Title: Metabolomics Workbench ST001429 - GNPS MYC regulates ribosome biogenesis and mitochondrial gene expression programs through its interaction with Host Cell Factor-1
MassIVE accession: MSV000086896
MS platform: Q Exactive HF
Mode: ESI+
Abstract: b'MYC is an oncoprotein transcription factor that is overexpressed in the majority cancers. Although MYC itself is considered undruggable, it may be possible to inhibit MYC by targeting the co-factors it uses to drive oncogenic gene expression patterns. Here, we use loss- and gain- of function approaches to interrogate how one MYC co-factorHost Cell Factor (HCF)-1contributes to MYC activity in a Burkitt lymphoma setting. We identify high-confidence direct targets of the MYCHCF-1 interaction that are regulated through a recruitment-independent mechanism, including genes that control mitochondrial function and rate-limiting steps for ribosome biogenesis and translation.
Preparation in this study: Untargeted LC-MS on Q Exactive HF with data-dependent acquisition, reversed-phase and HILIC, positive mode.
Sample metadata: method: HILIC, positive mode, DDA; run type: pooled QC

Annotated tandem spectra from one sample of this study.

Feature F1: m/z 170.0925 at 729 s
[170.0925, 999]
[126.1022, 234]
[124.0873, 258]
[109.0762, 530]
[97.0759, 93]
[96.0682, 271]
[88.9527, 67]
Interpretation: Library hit: 3-methylhistidine; C7H11N3O2; [M+H]+; Cn1cncc1CC(N)C(=O)O. Compound class: Organic acids and derivatives > Carboxylic acids and derivatives.
Peak formulas, by exact mass: 97.0759: C5H9N2+ (C2H3NO2 lost); 109.0762: C6H9N2+ (CH3NO2 lost); 124.0873: C6H10N3+ (CH2O2 lost); 126.1022: C6H12N3+ (CO2 lost); 170.0925: precursor

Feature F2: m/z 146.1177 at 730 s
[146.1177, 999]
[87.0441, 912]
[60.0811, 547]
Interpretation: Composition C7H16NO2+; not identified further. (p = 1.00).
Peak formulas, by exact mass: 60.0811: C3H10N+ (C4H6O2 lost); 87.0441: C4H7O2+ (C3H9N lost); 146.1177: precursor

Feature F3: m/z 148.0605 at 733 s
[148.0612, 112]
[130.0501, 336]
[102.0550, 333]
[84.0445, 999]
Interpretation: Best structure, with high confidence: glutamic acid, NC(CCC(=O)O)C(=O)O (C5H9NO4, [M+H]+). Class: Carboxylic acids and derivatives. (p = 0.94).
Peak formulas, by exact mass: 84.0445: C4H6NO+ (CH2O2 + H2O lost); 102.0550: C4H8NO2+ (CH2O2 lost); 130.0501: C5H8NO3+ (H2O lost); 148.0612: precursor
Possible structures for C5H9NO4 [M+H]+ (probability): 94% glutamic acid, NC(CCC(=O)O)C(=O)O; 6% none of these

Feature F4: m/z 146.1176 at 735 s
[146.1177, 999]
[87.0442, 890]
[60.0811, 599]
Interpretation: Composition C7H16NO2+; not identified further. (p = 1.00).
Peak formulas, by exact mass: 60.0811: C3H10N+ (C4H6O2 lost); 87.0442: C4H7O2+ (C3H9N lost); 146.1177: precursor

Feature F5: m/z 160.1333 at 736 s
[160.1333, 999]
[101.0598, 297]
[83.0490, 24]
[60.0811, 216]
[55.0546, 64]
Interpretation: Composition C8H18NO2+; not identified further. (p = 1.00).
Peak formulas, by exact mass: 55.0546: C4H7+ (C4H11NO2 lost); 60.0811: C3H10N+ (C5H8O2 lost); 83.0490: C5H7O+ (C3H11NO lost); 101.0598: C5H9O2+ (C3H9N lost); 160.1333: precursor
